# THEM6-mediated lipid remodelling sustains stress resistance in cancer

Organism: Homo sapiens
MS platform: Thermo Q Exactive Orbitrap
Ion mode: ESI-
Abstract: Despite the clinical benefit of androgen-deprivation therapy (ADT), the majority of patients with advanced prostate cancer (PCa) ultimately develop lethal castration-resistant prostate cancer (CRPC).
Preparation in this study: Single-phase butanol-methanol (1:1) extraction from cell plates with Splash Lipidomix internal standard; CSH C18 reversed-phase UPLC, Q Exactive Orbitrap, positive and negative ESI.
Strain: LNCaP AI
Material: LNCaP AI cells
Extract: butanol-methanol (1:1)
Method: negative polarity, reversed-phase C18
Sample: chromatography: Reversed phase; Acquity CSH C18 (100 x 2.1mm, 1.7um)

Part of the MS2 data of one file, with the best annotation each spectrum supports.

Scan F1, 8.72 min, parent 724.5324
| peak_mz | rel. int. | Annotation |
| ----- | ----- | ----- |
| 279.2331 | 1.000 | C18H31O2- |
| 281.2491 | 0.220 | C18H33O2- |
| 298.2452 | 0.025 |  |
| 388.4258 | 0.022 |  |
| 419.3741 | 0.024 |  |
| 462.2964 | 0.034 |  |
| 468.1312 | 0.023 |  |
| 550.4724 | 0.025 |  |
| 560.1235 | 0.026 |  |
| 724.5328 | 0.116 | precursor |
Call: Ion C41H75NO7P-, likely [M-H]- of C41H76NO7P; structure open. Class: Glycerophospholipids.

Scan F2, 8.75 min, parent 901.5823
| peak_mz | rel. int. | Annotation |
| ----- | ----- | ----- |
| 78.9586 | 0.125 | O3P- |
| 152.9961 | 0.225 | C3H6O5P- |
| 223.0009 | 0.070 | C6H8O7P- |
| 241.0119 | 0.488 | C6H10O8P- |
| 283.2651 | 0.110 | C18H35O2- |
| 297.0390 | 0.061 | C9H14O9P- |
| 297.2801 | 0.538 | C19H37O2- |
| 305.2484 | 0.502 | C20H33O2- |
| 319.2632 | 0.059 | C21H35O2- |
| 430.7617 | 0.043 |  |
| 433.2701 | 0.075 |  |
| 524.6027 | 0.042 |  |
| 595.3242 | 0.140 | C28H52O11P- |
| 901.5867 | 1.000 | precursor |
Call: Head-group and chain ions give phosphatidylinositol: PI 19:0_20:3, C48H87O13P, [M-H]-.

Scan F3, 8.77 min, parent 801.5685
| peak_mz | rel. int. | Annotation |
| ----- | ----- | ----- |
| 121.9459 | 0.060 |  |
| 139.9335 | 0.064 |  |
| 152.9962 | 0.086 | C3H6O5P- |
| 168.0439 | 0.118 | C8H8O4-• |
| 180.8041 | 0.064 |  |
| 281.2497 | 1.000 | C18H33O2- |
| 309.2812 | 0.983 | C20H37O2- |
| 378.3366 | 0.062 |  |
| 403.7743 | 0.069 |  |
| 453.7070 | 0.075 |  |
| 625.8550 | 0.070 |  |
| 741.5941 | 0.263 |  |
| 772.4653 | 0.074 |  |
| 801.5723 | 0.371 | precursor |
Call: Level 3: PG 18:1_20:1 | C44H83O10P | [M-H]-. Double-bond positions are not determined.

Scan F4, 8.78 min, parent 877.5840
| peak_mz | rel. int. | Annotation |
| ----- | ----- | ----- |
| 73.0943 | 0.092 |  |
| 92.8867 | 0.102 |  |
| 152.9961 | 0.099 | C3H6O5P- |
| 181.2224 | 0.089 |  |
| 239.2052 | 0.092 |  |
| 241.0125 | 0.369 | C6H10O8P- |
| 281.2492 | 0.149 | C18H33O2- |
| 283.2650 | 0.394 | C18H35O2- |
| 295.2641 | 0.366 | C19H35O2- |
| 297.2798 | 0.410 | C19H37O2- |
| 877.5840 | 1.000 | precursor |
Call: Fragments are those of a phosphatidylinositol. Mass fits PI 37:1, C46H87O13P, as [M-H]-.

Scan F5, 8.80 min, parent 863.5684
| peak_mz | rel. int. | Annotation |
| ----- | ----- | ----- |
| 78.9585 | 0.054 | O3P- |
| 152.9958 | 0.155 | C3H6O5P- |
| 175.2159 | 0.051 |  |
| 241.0118 | 0.418 | C6H10O8P- |
| 250.7455 | 0.045 |  |
| 266.2689 | 0.050 |  |
| 281.2481 | 1.000 | C18H33O2- |
| 283.2637 | 0.585 | C18H35O2- |
| 305.2490 | 0.802 | C20H33O2- |
| 325.1842 | 0.092 |  |
| 419.2583 | 0.176 |  |
| 581.3134 | 0.057 |  |
| 766.5394 | 0.247 |  |
| 863.5682 | 0.679 | precursor |
Call: phosphatidylinositol; PI 18:0_18:1; C45H85O13P; [M-H]-. Chain lengths come from the fragments; sn-positions and double-bond positions are open.

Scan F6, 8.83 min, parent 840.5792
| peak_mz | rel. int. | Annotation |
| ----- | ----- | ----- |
| 78.9588 | 0.358 | O3P- |
| 96.9693 | 0.059 | H2O4P- |
| 108.9046 | 0.037 |  |
| 136.1314 | 0.034 |  |
| 152.9958 | 0.548 | C3H6O5P- |
| 192.0295 | 0.033 |  |
| 281.2489 | 0.377 | C18H33O2- |
| 305.2491 | 0.252 | C20H33O2- |
| 335.2955 | 1.000 | C22H39O2- |
| 341.2464 | 0.039 |  |
| 363.3300 | 0.044 |  |
| 471.2886 | 0.284 | C25H44O6P- |
| 489.3006 | 0.146 | C25H46O7P- |
| 753.5480 | 0.395 |  |
Call: Head-group and chain ions give phosphatidylserine: PS 18:1_22:2, C46H84NO10P, [M-H]-. Double-bond positions are not determined.

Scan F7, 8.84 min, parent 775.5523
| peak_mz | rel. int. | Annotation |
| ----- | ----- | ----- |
| 152.9958 | 0.081 | C3H6O5P- |
| 267.2328 | 0.021 |  |
| 281.2490 | 1.000 | C18H33O2- |
| 283.2645 | 0.341 | C18H35O2- |
| 309.2791 | 0.022 |  |
| 775.5540 | 0.251 | precursor |
Call: phosphatidylglycerol (or its isomer BMP); PG 18:0_18:1; C42H81O10P; [M-H]-.

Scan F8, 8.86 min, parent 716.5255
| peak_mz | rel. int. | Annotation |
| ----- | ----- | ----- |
| 140.0120 | 0.042 | C2H7NO4P- |
| 253.2176 | 0.030 |  |
| 255.2332 | 0.690 | C16H31O2- |
| 281.2489 | 1.000 | C18H33O2- |
| 716.5275 | 0.130 | precursor |
Call: Head-group and chain ions give phosphatidylethanolamine: PE 16:0_18:1, C39H76NO8P, [M-H]-. Double-bond positions are not determined.

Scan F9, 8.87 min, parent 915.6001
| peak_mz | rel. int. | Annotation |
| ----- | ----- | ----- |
| 78.9586 | 0.287 | O3P- |
| 96.9697 | 0.073 | H2O4P- |
| 152.9965 | 0.191 | C3H6O5P- |
| 223.0006 | 0.097 | C6H8O7P- |
| 241.0124 | 0.529 | C6H10O8P- |
| 283.2646 | 0.691 | C18H35O2- |
| 307.2664 | 0.079 |  |
| 309.2801 | 0.088 | C20H37O2- |
| 333.2795 | 0.819 | C22H37O2- |
| 369.3897 | 0.053 |  |
| 419.2552 | 0.093 |  |
| 539.0040 | 0.056 |  |
| 581.3123 | 0.151 | C27H50O11P- |
| 915.6025 | 1.000 | precursor |
Call: PI 18:0_22:3, C49H89O13P, [M-H]-; phosphatidylinositol by its class-specific fragments. Chain lengths come from the fragments; sn-positions and double-bond positions are open.

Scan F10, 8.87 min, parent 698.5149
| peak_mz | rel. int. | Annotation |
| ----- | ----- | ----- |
| 78.9581 | 0.023 |  |
| 200.9554 | 0.048 |  |
| 251.2009 | 0.024 |  |
| 253.2179 | 0.359 | C16H29O2- |
| 279.2332 | 1.000 | C18H31O2- |
| 281.2494 | 0.120 | C18H33O2- |
| 366.9417 | 0.030 |  |
| 436.2807 | 0.053 |  |
| 498.4109 | 0.027 |  |
| 698.5161 | 0.096 | precursor |
Call: Ion C39H73NO7P-, likely [M-H]- of C39H74NO7P; structure open. Class: Glycerophospholipids.

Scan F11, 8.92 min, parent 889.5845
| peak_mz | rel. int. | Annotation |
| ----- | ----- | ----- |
| 78.9587 | 0.114 | O3P- |
| 96.9698 | 0.046 | H2O4P- |
| 152.9957 | 0.182 | C3H6O5P- |
| 223.0014 | 0.132 | C6H8O7P- |
| 241.0116 | 0.510 | C6H10O8P- |
| 283.2645 | 0.619 | C18H35O2- |
| 297.0390 | 0.038 | C9H14O9P- |
| 307.2645 | 0.725 | C20H35O2- |
| 419.2566 | 0.249 | C21H40O6P- |
| 511.7868 | 0.041 |  |
| 538.8165 | 0.035 |  |
| 558.2342 | 0.038 |  |
| 581.3094 | 0.128 | C27H50O11P- |
| 889.5840 | 1.000 | precursor |
Call: Level 3: PI 18:0_20:2 | C47H87O13P | [M-H]-.

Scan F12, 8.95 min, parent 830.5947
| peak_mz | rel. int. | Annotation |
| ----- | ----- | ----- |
| 168.0430 | 0.035 |  |
| 224.0701 | 0.028 |  |
| 253.2173 | 0.080 | C16H29O2- |
| 255.2332 | 0.219 | C16H31O2- |
| 279.2331 | 0.108 | C18H31O2- |
| 281.2488 | 1.000 | C18H33O2- |
| 282.2531 | 0.027 |  |
| 283.2647 | 0.042 | C18H35O2- |
| 307.2646 | 0.335 | C20H35O2- |
| 309.2809 | 0.034 |  |
| 506.3246 | 0.026 |  |
| 770.5733 | 0.242 | C43H81NO8P- loss of C2H4O2 |
Call: Fragments are those of a phosphatidylcholine. Mass fits PC 18:1_18:1, C44H84NO8P, as [M+HCOO]-. Chain lengths come from the fragments; sn-positions and double-bond positions are open.

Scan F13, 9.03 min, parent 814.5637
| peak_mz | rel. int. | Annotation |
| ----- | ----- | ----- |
| 78.9588 | 0.233 | O3P- |
| 96.9696 | 0.108 | H2O4P- |
| 152.9960 | 0.475 | C3H6O5P- |
| 253.2175 | 0.216 | C16H29O2- |
| 255.2331 | 0.348 | C16H31O2- |
| 281.2488 | 1.000 | C18H33O2- |
| 283.2645 | 0.834 | C18H35O2- |
| 307.2647 | 0.256 | C20H35O2- |
| 309.2807 | 0.077 | C20H37O2- |
| 311.2948 | 0.069 | C20H39O2- |
| 419.2567 | 0.280 | C21H40O6P- |
| 437.2682 | 0.100 | C21H42O7P- |
| 716.5261 | 0.254 | C39H75NO8P- loss of C5H6O2 |
| 727.5305 | 0.307 | C41H76O8P- loss of C3H5NO2 |
Call: Head-group and chain ions give phosphatidylserine: PS 18:0_20:2, C44H82NO10P, [M-H]-.

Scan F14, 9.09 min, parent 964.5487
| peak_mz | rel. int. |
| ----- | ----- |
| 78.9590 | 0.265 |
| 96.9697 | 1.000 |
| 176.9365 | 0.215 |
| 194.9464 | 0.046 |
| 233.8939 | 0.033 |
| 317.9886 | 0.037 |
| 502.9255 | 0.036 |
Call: Not annotated.

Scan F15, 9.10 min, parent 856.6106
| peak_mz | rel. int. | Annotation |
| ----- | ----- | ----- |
| 78.9587 | 0.113 | O3P- |
| 96.9697 | 0.272 | H2O4P- |
| 168.0429 | 0.034 |  |
| 224.0698 | 0.027 |  |
| 253.2179 | 0.084 | C16H29O2- |
| 279.2330 | 0.140 | C18H31O2- |
| 281.2489 | 1.000 | C18H33O2- |
| 281.2799 | 0.035 |  |
| 282.2523 | 0.026 |  |
| 307.2650 | 0.812 | C20H35O2- |
| 308.2677 | 0.024 |  |
| 309.2805 | 0.080 | C20H37O2- |
| 661.4772 | 0.024 |  |
| 796.5917 | 0.289 |  |
Call: Lipid: PC 18:1_20:2 (C46H86NO8P, [M+HCOO]-).

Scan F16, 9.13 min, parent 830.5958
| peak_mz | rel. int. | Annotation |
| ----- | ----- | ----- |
| 210.0802 | 0.026 |  |
| 253.2175 | 0.206 | C16H29O2- |
| 255.2325 | 0.048 | C16H31O2- |
| 279.2324 | 0.253 | C18H31O2- |
| 281.2487 | 1.000 | C18H33O2- |
| 282.2498 | 0.026 |  |
| 283.2650 | 0.116 | C18H35O2- |
| 307.2647 | 0.052 | C20H35O2- |
| 309.2805 | 0.053 | C20H37O2- |
| 459.9527 | 0.025 |  |
| 621.4371 | 0.029 |  |
| 652.3608 | 0.028 |  |
| 770.5710 | 0.312 | C43H81NO8P- loss of C2H4O2 |
| 809.8004 | 0.030 |  |
Call: Fragments are those of a phosphatidylcholine. Mass fits PC 18:1_18:1, C44H84NO8P, as [M+HCOO]-.

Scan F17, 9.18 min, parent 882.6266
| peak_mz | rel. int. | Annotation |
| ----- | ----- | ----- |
| 78.9587 | 0.222 | O3P- |
| 96.9694 | 0.842 | H2O4P- |
| 279.2305 | 0.146 |  |
| 281.2482 | 0.133 | C18H33O2- |
| 284.0813 | 0.112 | C13H17O5P-• |
| 305.2489 | 1.000 | C20H33O2- |
| 307.2646 | 0.593 | C20H35O2- |
| 309.2788 | 0.194 |  |
| 378.3772 | 0.125 |  |
| 536.9572 | 0.119 |  |
| 629.3384 | 0.120 |  |
| 707.5361 | 0.117 |  |
| 735.1183 | 0.124 |  |
| 822.6066 | 0.255 |  |
Call: [M+HCOO]- of PC 20:2_20:2, C48H88NO8P (rule-based lipid annotation). Double-bond positions are not determined.

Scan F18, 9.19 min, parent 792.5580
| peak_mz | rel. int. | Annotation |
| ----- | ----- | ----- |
| 255.2331 | 0.271 | C16H31O2- |
| 256.2372 | 0.347 |  |
| 257.2389 | 0.056 |  |
| 281.2497 | 0.470 | C18H33O2- |
| 303.2328 | 0.259 | C20H31O2- |
| 305.2491 | 1.000 | C20H33O2- |
| 309.2779 | 0.066 |  |
| 331.2657 | 0.606 | C22H35O2- |
| 608.2056 | 0.049 |  |
| 652.1536 | 0.053 |  |
| 685.5526 | 0.050 |  |
| 724.5314 | 0.085 | C41H75NO7P- loss of C4H4O |
| 766.5054 | 0.052 |  |
| 792.5569 | 0.069 | precursor |
Call: Ion C45H79NO8P-, likely [M-H]- of C45H80NO8P; structure open. Class: Glycerophospholipids.

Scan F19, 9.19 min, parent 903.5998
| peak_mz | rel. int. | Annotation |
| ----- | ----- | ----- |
| 78.9587 | 0.138 | O3P- |
| 152.9957 | 0.083 | C3H6O5P- |
| 173.0550 | 0.077 |  |
| 241.0112 | 0.401 | C6H10O8P- |
| 283.2645 | 0.373 | C18H35O2- |
| 297.2802 | 0.101 | C19H37O2- |
| 307.2631 | 0.143 |  |
| 321.2808 | 0.346 | C21H37O2- |
| 349.3032 | 0.082 |  |
| 470.1769 | 0.083 |  |
| 629.5368 | 0.087 | C37H73O7- |
| 903.5990 | 1.000 | precursor |
Call: Fragments are those of a phosphatidylinositol. Mass fits PI 18:0_21:2, C48H89O13P, as [M-H]-.

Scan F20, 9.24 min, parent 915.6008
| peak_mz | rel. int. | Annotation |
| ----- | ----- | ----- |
| 78.9587 | 0.215 | O3P- |
| 96.9697 | 0.418 | H2O4P- |
| 152.9960 | 0.159 | C3H6O5P- |
| 176.9359 | 0.060 |  |
| 223.0016 | 0.064 | C6H8O7P- |
| 241.0119 | 0.487 | C6H10O8P- |
| 259.0220 | 0.042 | C6H12O9P- |
| 283.2662 | 0.053 |  |
| 305.2482 | 0.625 | C20H33O2- |
| 311.2960 | 0.573 | C20H39O2- |
| 315.0484 | 0.044 | C9H16O10P- |
| 333.2792 | 0.045 | C22H37O2- |
| 609.3405 | 0.042 | C29H54O11P- |
| 915.5992 | 1.000 | precursor |
Call: Level 3: PI 20:0_20:3 | C49H89O13P | [M-H]-.

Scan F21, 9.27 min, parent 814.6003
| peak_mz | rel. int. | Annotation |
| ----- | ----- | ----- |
| 78.9588 | 0.047 | O3P- |
| 152.8142 | 0.038 |  |
| 152.9962 | 0.129 | C3H6O5P- |
| 253.2177 | 0.160 | C16H29O2- |
| 281.2198 | 0.052 |  |
| 281.2489 | 1.000 | C18H33O2- |
| 283.2642 | 0.185 | C18H35O2- |
| 305.2506 | 0.065 |  |
| 307.2646 | 0.414 | C20H35O2- |
| 309.2821 | 0.053 |  |
| 617.6857 | 0.034 |  |
| 618.6886 | 0.044 |  |
| 727.5305 | 0.057 | C41H76O8P- loss of C4H9NO |
| 754.5720 | 0.217 |  |
Call: Ion C45H85NO9P-, likely [M+HCOO]- of C44H84NO7P; structure open. Class: Glycerophospholipids.

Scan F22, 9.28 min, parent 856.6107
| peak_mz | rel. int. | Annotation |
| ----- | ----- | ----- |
| 96.9697 | 1.000 | H2O4P- |
| 255.2349 | 0.285 |  |
| 279.2338 | 0.280 | C18H31O2- |
| 281.2496 | 0.511 | C18H33O2- |
| 305.2489 | 0.920 | C20H33O2- |
| 307.2646 | 0.333 | C20H35O2- |
| 333.2803 | 0.663 | C22H37O2- |
| 796.5901 | 0.274 | C45H83NO8P- loss of C2H4O2 |
Call: PC 38:3, C46H86NO8P, [M+HCOO]-; phosphatidylcholine by its class-specific fragments.

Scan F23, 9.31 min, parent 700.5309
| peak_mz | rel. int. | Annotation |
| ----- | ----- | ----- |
| 53.0247 | 0.030 |  |
| 140.0119 | 0.027 |  |
| 202.9519 | 0.030 |  |
| 253.2175 | 0.060 | C16H29O2- |
| 255.2332 | 1.000 | C16H31O2- |
| 281.2488 | 0.854 | C18H33O2- |
| 282.2509 | 0.031 |  |
| 335.8473 | 0.033 |  |
| 436.2849 | 0.059 | C21H43NO6P- |
| 637.9865 | 0.036 |  |
| 700.5299 | 0.163 | precursor |
Call: Composition C39H75NO7P-; not identified further. Class: Glycerophospholipids.

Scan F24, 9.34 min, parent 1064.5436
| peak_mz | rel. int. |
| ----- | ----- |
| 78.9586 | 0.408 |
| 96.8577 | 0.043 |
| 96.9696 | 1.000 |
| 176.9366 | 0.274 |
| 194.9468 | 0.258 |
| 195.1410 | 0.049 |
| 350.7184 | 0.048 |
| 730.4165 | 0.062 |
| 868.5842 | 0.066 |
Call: No annotation.

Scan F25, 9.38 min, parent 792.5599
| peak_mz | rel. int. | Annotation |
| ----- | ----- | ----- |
| 104.8907 | 0.087 |  |
| 196.0396 | 0.101 |  |
| 255.2334 | 0.175 | C16H31O2- |
| 256.2364 | 0.352 |  |
| 281.2481 | 0.915 | C18H33O2- |
| 282.2520 | 0.695 |  |
| 283.2648 | 0.702 | C18H35O2- |
| 285.2595 | 0.167 | C21H33- |
| 329.2491 | 1.000 | C22H33O2- |
| 392.0967 | 0.086 |  |
| 478.0428 | 0.094 |  |
| 486.5105 | 0.091 |  |
| 562.3874 | 0.102 | C29H57NO7P- |
| 732.5840 | 0.509 |  |
Call: [M-H]- of PE 18:0_22:5, C45H80NO8P (rule-based lipid annotation).

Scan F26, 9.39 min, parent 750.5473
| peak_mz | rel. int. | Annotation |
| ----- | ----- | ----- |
| 78.9588 | 0.030 |  |
| 140.0118 | 0.046 | C2H7NO4P- |
| 196.0380 | 0.038 |  |
| 259.2432 | 0.091 | C19H31- |
| 303.2333 | 1.000 | C20H31O2- |
| 304.2368 | 0.043 |  |
| 305.2492 | 0.180 | C20H33O2- |
| 446.3036 | 0.061 | C23H45NO5P- |
| 464.3147 | 0.139 | C23H47NO6P- |
| 750.5473 | 0.104 | precursor |
Call: Composition C43H77NO7P-; not identified further.

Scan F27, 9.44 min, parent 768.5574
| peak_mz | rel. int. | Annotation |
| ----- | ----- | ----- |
| 78.9587 | 0.028 |  |
| 140.0120 | 0.041 | C2H7NO4P- |
| 196.0380 | 0.040 | C5H11NO5P- |
| 255.2332 | 0.078 | C16H31O2- |
| 279.2336 | 0.030 |  |
| 281.2491 | 0.117 | C18H33O2- |
| 283.2647 | 0.371 | C18H35O2- |
| 305.2493 | 1.000 | C20H33O2- |
| 306.2536 | 0.041 |  |
| 307.2658 | 0.069 |  |
| 333.2802 | 0.164 | C22H37O2- |
| 480.3087 | 0.043 | C23H47NO7P- |
| 700.5285 | 0.025 |  |
| 768.5566 | 0.116 | precursor |
Call: Lipid: PE 18:0_20:3 (C43H80NO8P, [M-H]-).

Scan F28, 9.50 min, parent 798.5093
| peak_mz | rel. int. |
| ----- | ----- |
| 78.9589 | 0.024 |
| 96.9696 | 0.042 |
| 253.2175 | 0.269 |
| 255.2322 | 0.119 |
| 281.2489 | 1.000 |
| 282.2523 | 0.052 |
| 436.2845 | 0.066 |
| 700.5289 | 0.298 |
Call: No annotation.

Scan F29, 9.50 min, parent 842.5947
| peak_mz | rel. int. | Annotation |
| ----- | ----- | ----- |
| 78.9588 | 0.311 | O3P- |
| 96.9696 | 0.265 | H2O4P- |
| 152.9959 | 0.529 | C3H6O5P- |
| 281.2489 | 0.423 | C18H33O2- |
| 283.2636 | 0.055 | C18H35O2- |
| 307.2654 | 0.130 | C20H35O2- |
| 309.2801 | 0.054 | C20H37O2- |
| 337.3118 | 1.000 | C22H41O2- |
| 417.2410 | 0.072 | C21H38O6P- |
| 473.3044 | 0.333 | C25H46O6P- |
| 491.3134 | 0.128 | C25H48O7P- |
| 755.5623 | 0.368 | C43H80O8P- loss of C3H5NO2 |
| 782.6025 | 0.045 |  |
| 842.5983 | 0.048 | precursor |
Call: Level 3: PS 18:1_22:1 | C46H86NO10P | [M-H]-.

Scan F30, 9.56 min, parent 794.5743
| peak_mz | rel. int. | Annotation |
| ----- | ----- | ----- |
| 274.0554 | 0.098 |  |
| 281.2484 | 0.671 | C18H33O2- |
| 283.2642 | 0.345 | C18H35O2- |
| 305.2498 | 0.108 | C20H33O2- |
| 307.2640 | 0.332 | C20H35O2- |
| 331.2661 | 0.807 |  |
| 333.2805 | 1.000 | C22H37O2- |
| 655.6229 | 0.099 |  |
| 794.5753 | 0.321 | precursor |
Call: Ion C45H81NO8P-, likely [M-H]- of C45H82NO8P; structure open. Class: Glycerophospholipids.

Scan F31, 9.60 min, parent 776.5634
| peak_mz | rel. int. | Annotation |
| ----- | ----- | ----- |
| 171.8591 | 0.091 |  |
| 287.2739 | 0.172 | C21H35- |
| 327.0702 | 0.096 |  |
| 331.2643 | 1.000 | C22H35O2- |
| 341.8312 | 0.097 |  |
| 401.9726 | 0.093 |  |
| 407.0340 | 0.095 |  |
| 450.6602 | 0.095 |  |
| 462.3015 | 0.134 |  |
| 538.4846 | 0.096 | C33H64NO4- |
Call: Ion C45H79NO7P-, likely [M-H]- of C45H80NO7P; structure open. Class: Glycerophospholipids.

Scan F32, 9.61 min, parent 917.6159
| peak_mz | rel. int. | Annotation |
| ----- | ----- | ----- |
| 78.9587 | 0.129 | O3P- |
| 152.9954 | 0.176 | C3H6O5P- |
| 241.0129 | 0.488 | C6H10O8P- |
| 283.2646 | 0.531 | C18H35O2- |
| 311.2972 | 0.484 |  |
| 335.2955 | 0.495 | C22H39O2- |
| 381.9066 | 0.124 |  |
| 917.6193 | 1.000 | precursor |
Call: Head-group and chain ions give phosphatidylinositol: PI 18:0_22:2, C49H91O13P, [M-H]-.

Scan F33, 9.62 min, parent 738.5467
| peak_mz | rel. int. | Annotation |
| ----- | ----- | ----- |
| 93.1012 | 0.023 |  |
| 201.8799 | 0.028 |  |
| 291.2336 | 0.422 | C19H31O2- |
| 305.2489 | 1.000 | C20H33O2- |
| 450.2992 | 0.117 | C22H45NO6P- |
| 464.3152 | 0.045 | C23H47NO6P- |
| 738.5488 | 0.116 | precursor |
Call: Ion C42H77NO7P-, likely [M-H]- of C42H78NO7P; structure open. Class: Glycerophospholipids.
